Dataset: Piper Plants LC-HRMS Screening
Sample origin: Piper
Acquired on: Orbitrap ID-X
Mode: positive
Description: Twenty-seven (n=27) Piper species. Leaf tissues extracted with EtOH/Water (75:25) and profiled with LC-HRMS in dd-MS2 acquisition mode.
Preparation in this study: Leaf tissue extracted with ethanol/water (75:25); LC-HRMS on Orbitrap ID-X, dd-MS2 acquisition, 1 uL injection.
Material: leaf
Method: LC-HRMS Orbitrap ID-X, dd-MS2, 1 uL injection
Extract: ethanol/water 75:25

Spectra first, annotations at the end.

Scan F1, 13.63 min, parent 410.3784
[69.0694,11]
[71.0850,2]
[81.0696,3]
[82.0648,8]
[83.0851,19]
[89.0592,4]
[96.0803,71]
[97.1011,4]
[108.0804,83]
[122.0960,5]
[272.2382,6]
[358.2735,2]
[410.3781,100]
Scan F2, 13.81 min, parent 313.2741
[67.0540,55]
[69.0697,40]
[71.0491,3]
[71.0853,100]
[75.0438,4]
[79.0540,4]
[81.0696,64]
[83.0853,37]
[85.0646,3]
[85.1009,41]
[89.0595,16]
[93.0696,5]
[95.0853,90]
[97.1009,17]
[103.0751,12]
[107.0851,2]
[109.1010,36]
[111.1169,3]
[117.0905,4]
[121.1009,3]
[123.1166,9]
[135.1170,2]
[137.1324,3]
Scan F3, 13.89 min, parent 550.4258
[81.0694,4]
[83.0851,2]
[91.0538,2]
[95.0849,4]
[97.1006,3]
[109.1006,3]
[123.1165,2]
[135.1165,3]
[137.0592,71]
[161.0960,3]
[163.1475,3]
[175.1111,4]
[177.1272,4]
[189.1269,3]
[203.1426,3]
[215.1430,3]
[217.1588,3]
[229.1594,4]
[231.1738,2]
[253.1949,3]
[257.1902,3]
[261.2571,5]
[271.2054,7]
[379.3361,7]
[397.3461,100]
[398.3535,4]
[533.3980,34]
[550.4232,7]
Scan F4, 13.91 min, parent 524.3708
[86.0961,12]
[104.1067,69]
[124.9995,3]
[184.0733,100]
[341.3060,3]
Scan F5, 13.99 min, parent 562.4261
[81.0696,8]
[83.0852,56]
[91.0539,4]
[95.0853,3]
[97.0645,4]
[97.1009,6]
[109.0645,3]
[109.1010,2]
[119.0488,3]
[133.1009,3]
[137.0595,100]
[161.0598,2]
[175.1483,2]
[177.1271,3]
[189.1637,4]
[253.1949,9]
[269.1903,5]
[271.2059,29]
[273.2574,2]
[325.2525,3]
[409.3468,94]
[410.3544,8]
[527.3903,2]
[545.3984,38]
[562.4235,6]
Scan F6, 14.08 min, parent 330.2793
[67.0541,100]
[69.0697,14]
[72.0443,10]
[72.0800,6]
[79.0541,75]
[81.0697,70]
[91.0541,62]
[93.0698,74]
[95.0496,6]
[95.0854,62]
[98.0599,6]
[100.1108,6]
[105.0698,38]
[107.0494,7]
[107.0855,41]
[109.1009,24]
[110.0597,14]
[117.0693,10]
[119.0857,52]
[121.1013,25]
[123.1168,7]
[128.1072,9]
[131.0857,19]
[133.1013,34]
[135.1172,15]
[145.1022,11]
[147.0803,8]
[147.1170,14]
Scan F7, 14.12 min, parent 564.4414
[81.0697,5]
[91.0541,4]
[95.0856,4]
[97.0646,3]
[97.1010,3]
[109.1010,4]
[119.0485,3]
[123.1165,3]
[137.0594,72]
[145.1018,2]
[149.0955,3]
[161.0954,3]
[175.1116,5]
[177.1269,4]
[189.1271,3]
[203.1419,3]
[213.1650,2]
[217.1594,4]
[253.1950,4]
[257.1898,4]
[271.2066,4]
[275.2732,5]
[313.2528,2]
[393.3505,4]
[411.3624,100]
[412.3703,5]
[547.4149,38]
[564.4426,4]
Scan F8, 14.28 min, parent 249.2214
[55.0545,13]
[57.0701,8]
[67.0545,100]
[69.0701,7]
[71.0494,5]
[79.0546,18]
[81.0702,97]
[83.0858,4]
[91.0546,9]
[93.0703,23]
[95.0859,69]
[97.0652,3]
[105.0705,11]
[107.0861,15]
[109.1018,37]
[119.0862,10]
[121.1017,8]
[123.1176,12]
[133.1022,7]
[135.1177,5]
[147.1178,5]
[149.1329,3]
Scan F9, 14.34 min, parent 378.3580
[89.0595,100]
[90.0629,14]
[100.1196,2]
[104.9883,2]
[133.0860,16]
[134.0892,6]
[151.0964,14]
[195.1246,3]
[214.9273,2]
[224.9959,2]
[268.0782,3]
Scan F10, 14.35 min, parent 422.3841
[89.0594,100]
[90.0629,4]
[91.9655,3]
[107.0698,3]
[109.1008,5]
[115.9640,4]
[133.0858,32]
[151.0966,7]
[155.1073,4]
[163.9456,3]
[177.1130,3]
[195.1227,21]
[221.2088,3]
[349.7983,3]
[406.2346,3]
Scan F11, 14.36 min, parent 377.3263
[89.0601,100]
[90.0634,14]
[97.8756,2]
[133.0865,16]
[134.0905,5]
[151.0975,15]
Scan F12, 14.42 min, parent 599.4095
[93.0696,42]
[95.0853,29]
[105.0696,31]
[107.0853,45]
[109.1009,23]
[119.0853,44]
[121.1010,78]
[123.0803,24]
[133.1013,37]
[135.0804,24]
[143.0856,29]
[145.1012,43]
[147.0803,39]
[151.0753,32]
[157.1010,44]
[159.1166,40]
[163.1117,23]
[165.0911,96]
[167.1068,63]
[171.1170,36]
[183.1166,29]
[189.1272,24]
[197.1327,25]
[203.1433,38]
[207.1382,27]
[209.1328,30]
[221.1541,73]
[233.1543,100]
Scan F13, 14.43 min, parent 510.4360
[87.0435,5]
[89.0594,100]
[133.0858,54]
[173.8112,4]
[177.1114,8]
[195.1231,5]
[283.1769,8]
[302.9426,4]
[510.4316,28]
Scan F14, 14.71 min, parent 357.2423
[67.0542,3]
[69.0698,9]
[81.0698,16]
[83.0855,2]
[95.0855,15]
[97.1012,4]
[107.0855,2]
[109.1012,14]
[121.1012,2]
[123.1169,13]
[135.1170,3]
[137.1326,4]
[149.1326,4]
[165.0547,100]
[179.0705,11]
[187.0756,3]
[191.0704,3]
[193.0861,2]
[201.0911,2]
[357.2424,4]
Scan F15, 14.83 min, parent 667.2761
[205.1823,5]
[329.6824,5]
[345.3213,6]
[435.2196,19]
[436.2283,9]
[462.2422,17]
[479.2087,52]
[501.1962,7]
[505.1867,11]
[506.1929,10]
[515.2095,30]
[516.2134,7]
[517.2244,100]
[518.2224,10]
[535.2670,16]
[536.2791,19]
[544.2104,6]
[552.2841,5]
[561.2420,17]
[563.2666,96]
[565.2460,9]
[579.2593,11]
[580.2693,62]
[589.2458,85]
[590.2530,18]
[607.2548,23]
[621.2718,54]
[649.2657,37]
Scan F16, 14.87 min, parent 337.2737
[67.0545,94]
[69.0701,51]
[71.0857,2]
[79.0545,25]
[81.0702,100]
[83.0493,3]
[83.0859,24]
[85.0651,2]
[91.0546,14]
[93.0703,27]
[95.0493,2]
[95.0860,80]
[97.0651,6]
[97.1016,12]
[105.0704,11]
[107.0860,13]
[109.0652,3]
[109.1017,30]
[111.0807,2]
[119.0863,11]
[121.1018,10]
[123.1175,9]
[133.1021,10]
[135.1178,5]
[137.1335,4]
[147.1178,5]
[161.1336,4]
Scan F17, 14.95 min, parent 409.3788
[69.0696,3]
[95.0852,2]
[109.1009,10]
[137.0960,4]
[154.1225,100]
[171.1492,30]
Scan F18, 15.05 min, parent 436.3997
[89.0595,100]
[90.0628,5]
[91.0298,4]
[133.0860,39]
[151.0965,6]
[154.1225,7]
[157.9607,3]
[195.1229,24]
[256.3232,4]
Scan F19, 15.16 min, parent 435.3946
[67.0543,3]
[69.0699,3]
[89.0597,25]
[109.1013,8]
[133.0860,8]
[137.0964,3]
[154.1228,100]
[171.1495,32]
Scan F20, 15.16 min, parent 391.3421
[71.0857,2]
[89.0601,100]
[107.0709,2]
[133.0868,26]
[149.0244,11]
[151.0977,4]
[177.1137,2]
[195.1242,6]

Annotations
F1 (410.3784): Tentative composition C29H48N+. Likely class: Steroids and steroid derivatives. Estimated probability 0.75.
Assigned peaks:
m/z 69.0694 C5H9+
m/z 82.0648 C5H8N+
m/z 83.0851 C6H11+
m/z 96.0803 C6H10N+
m/z 97.1011 C7H13+
m/z 108.0804 C7H10N+
m/z 122.0960 C8H12N+
m/z 410.3781 precursor
F2 (313.2741): Composition C19H37O3+; not identified further. Likely class: Glycerolipids.
Assigned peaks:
m/z 67.0540 C5H7+
m/z 69.0697 C5H9+
m/z 71.0853 C5H11+
m/z 75.0438 C3H7O2+
m/z 79.0540 C6H7+
m/z 81.0696 C6H9+
m/z 83.0853 C6H11+
m/z 85.1009 C6H13+
m/z 93.0696 C7H9+
m/z 95.0853 C7H11+
m/z 97.1009 C7H13+
m/z 103.0751 C5H11O2+
m/z 109.1010 C8H13+
m/z 123.1166 C9H15+
F3 (550.4258): Tentative composition C36H56NO3+.
Assigned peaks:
m/z 81.0694 C6H9+
m/z 95.0849 C7H11+
m/z 137.0592 C8H9O2+
m/z 175.1111 C12H15O+
m/z 261.2571 C19H33+
m/z 271.2054 C19H27O+
m/z 379.3361 C28H43+
m/z 397.3461 C28H45O+
m/z 533.3980 C36H53O3+ (NH3 lost)
m/z 550.4232 precursor
F4 (524.3708): Fragments are those of a lysophosphatidylcholine. Mass fits LPC 18:0, C26H54NO7P, as [M+H]+.
Assigned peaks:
m/z 86.0961 C5H12N+
m/z 104.1067 C5H14NO+
m/z 184.0733 C5H15NO4P+
F5 (562.4261): Composition C37H56NO3+; not identified further.
Assigned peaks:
m/z 81.0696 C6H9+
m/z 83.0852 C6H11+
m/z 91.0539 C7H7+
m/z 97.1009 C7H13+
m/z 137.0595 C8H9O2+
m/z 253.1949 C19H25+
m/z 269.1903 C19H25O+
m/z 271.2059 C19H27O+
m/z 409.3468 C29H45O+
m/z 545.3984 C37H53O3+ (NH3 lost)
m/z 562.4235 precursor
F6 (330.2793): Composition C22H36NO+; not identified further.
Assigned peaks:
m/z 67.0541 C5H7+
m/z 69.0697 C5H9+
m/z 72.0443 C3H6NO+
m/z 72.0800 C4H10N+
m/z 79.0541 C6H7+
m/z 81.0697 C6H9+
m/z 91.0541 C7H7+
m/z 93.0698 C7H9+
m/z 95.0496 C6H7O+
m/z 95.0854 C7H11+
m/z 98.0599 C5H8NO+
m/z 105.0698 C8H9+
m/z 107.0494 C7H7O+
m/z 107.0855 C8H11+
m/z 109.1009 C8H13+
m/z 110.0597 C6H8NO+
m/z 117.0693 C9H9+
m/z 119.0857 C9H11+
m/z 121.1013 C9H13+
m/z 123.1168 C9H15+
m/z 128.1072 C7H14NO+
m/z 131.0857 C10H11+
m/z 133.1013 C10H13+
m/z 135.1172 C10H15+
m/z 147.0803 C10H11O+
m/z 147.1170 C11H15+
F7 (564.4414): Tentative composition C37H58NO3+. Estimated probability 0.79.
Assigned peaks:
m/z 81.0697 C6H9+
m/z 95.0856 C7H11+
m/z 137.0594 C8H9O2+
m/z 175.1116 C12H15O+
m/z 217.1594 C15H21O+
m/z 253.1950 C19H25+
m/z 257.1898 C18H25O+
m/z 275.2732 C20H35+
m/z 393.3505 C29H45+
m/z 411.3624 C29H47O+
m/z 547.4149 C37H55O3+ (NH3 lost)
m/z 564.4426 precursor
F8 (249.2214): Composition C17H29O+; not identified further. Estimated probability 1.00.
Assigned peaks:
m/z 55.0545 C4H7+
m/z 57.0701 C4H9+
m/z 67.0545 C5H7+
m/z 69.0701 C5H9+
m/z 71.0494 C4H7O+
m/z 79.0546 C6H7+
m/z 81.0702 C6H9+
m/z 91.0546 C7H7+
m/z 93.0703 C7H9+
m/z 95.0859 C7H11+
m/z 105.0705 C8H9+
m/z 107.0861 C8H11+
m/z 109.1018 C8H13+
m/z 119.0862 C9H11+
m/z 121.1017 C9H13+
m/z 123.1176 C9H15+
F9 (378.3580): C21H48NO4+; most likely C21H44O4 as [M+NH4]+. No structure assigned. Likely class: Organooxygen compounds.
Chance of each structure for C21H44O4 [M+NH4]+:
2-[2-(2-pentadecoxyethoxy)ethoxy]ethanol, CCCCCCCCCCCCCCCOCCOCCOCCO 0.48
other 0.52
Assigned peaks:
m/z 151.0964 C6H15O4+
F10 (422.3841): C23H52NO5+; most likely C23H48O5 as [M+NH4]+. No structure assigned. Likely class: Organooxygen compounds.
Chance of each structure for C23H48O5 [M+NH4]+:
2-[2-[2-(2-pentadecoxyethoxy)ethoxy]ethoxy]ethanol, CCCCCCCCCCCCCCCOCCOCCOCCOCCO 0.52
other 0.48
Assigned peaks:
m/z 109.1008 C8H13+
m/z 151.0966 C6H15O4+
m/z 155.1073 C9H15O2+
m/z 195.1227 C8H19O5+
F11 (377.3263): C21H45O5+; most likely C21H44O5 as [M+H]+. No structure assigned. Likely class: Organooxygen compounds. Estimated probability 0.96.
Chance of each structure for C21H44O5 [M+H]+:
2-[2-[2-(2-tridecoxyethoxy)ethoxy]ethoxy]ethanol, CCCCCCCCCCCCCOCCOCCOCCOCCO 0.30
other 0.70
F12 (599.4095): Composition C40H55O4+; not identified further. Likely class: Prenol lipids.
Assigned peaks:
m/z 93.0696 C7H9+
m/z 95.0853 C7H11+
m/z 105.0696 C8H9+
m/z 107.0853 C8H11+
m/z 109.1009 C8H13+
m/z 119.0853 C9H11+
m/z 121.1010 C9H13+
m/z 123.0803 C8H11O+
m/z 133.1013 C10H13+
m/z 135.0804 C9H11O+
m/z 143.0856 C11H11+
m/z 145.1012 C11H13+
m/z 147.0803 C10H11O+
m/z 151.0753 C9H11O2+
m/z 157.1010 C12H13+
m/z 159.1166 C12H15+
m/z 163.1117 C11H15O+
m/z 165.0911 C10H13O2+
m/z 167.1068 C10H15O2+
m/z 171.1170 C13H15+
m/z 183.1166 C14H15+
m/z 189.1272 C13H17O+
m/z 197.1327 C15H17+
m/z 203.1433 C14H19O+
m/z 207.1382 C13H19O2+
m/z 209.1328 C16H17+
m/z 221.1541 C14H21O2+
m/z 233.1543 C15H21O2+
F13 (510.4360): C27H60NO7+; most likely C27H56O7 as [M+NH4]+. No structure assigned. Likely class: Organooxygen compounds. Estimated probability 0.95.
Chance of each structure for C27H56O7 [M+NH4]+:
CCCCCCCCCCCCCCCOCCOCCOCCOCCOCCOCCO 0.50
other 0.50
Assigned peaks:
m/z 87.0435 C4H7O2+
m/z 195.1231 C8H19O5+
m/z 510.4316 precursor
F14 (357.2423): Composition C23H33O3+; not identified further.
Assigned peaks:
m/z 69.0698 C5H9+
m/z 81.0698 C6H9+
m/z 95.0855 C7H11+
m/z 109.1012 C8H13+
m/z 123.1169 C9H15+
m/z 149.1326 C11H17+
m/z 165.0547 C9H9O3+
m/z 179.0705 C10H11O3+
m/z 357.2424 precursor
F15 (667.2761): C37H39N4O8+; most likely C37H38N4O8 as [M+H]+. No structure assigned. Likely class: Tetrapyrroles and derivatives. Estimated probability 0.92.
Chance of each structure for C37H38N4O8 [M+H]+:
C=CC1=C(C)C2=NC1=CC1=NC(=C(CC)C1=CO)C=C1N=C3C(=C1C)C(=O)OC(O)(C(=O)OC)C3=C1NC(=C2)C(C)C1CCC(=O)OCC 0.17
other 0.83
Assigned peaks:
m/z 435.2196 C30H29NO2+•
m/z 436.2283 C30H30NO2+
m/z 462.2422 C32H32NO2+
m/z 515.2095 C34H29NO4+•
m/z 518.2224 C36H28N3O+
m/z 536.2791 C35H38NO4+
m/z 544.2104 C35H30NO5+
m/z 552.2841 C34H38N3O4+
m/z 579.2593 C34H35N4O5+ (C3H4O3 lost)
m/z 580.2693 C36H38NO6+ (CHN3O2 lost)
m/z 607.2548 C35H35N4O6+ (C2H4O2 lost)
m/z 621.2718 C36H37N4O6+ (CH2O2 lost)
m/z 649.2657 C37H37N4O7+ (H2O lost)
F16 (337.2737): [M+H-H2O]+ of MG 18:2, C21H38O4. Estimated probability 0.90.
Assigned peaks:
m/z 67.0545 C5H7+
m/z 69.0701 C5H9+
m/z 79.0545 C6H7+
m/z 81.0702 C6H9+
m/z 83.0859 C6H11+
m/z 91.0546 C7H7+
m/z 93.0703 C7H9+
m/z 95.0860 C7H11+
m/z 97.0651 C6H9O+
m/z 97.1016 C7H13+
m/z 105.0704 C8H9+
m/z 107.0860 C8H11+
m/z 109.1017 C8H13+
m/z 119.0863 C9H11+
m/z 121.1018 C9H13+
m/z 123.1175 C9H15+
F17 (409.3788): Composition C25H49N2O2+; not identified further. Estimated probability 0.99.
Assigned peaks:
m/z 109.1009 C8H13+
m/z 154.1225 C9H16NO+
m/z 171.1492 C9H19N2O+
F18 (436.3997): C24H54NO5+; most likely C24H50O5 as [M+NH4]+. No structure assigned. Likely class: Organooxygen compounds. Estimated probability 0.92.
Chance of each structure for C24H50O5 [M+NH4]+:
2-[2-[2-(2-hexadecoxyethoxy)ethoxy]ethoxy]ethanol, CCCCCCCCCCCCCCCCOCCOCCOCCOCCO 0.51
other 0.49
Assigned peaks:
m/z 151.0965 C6H15O4+
m/z 154.1225 C9H16NO+
m/z 195.1229 C8H19O5+
F19 (435.3946): Composition C27H51N2O2+; not identified further. Estimated probability 1.00.
Assigned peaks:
m/z 109.1013 C8H13+
m/z 154.1228 C9H16NO+
m/z 171.1495 C9H19N2O+
F20 (391.3421): Composition C22H47O5+; not identified further. Another ion of the same compound would help confirm this. Estimated probability 0.95.
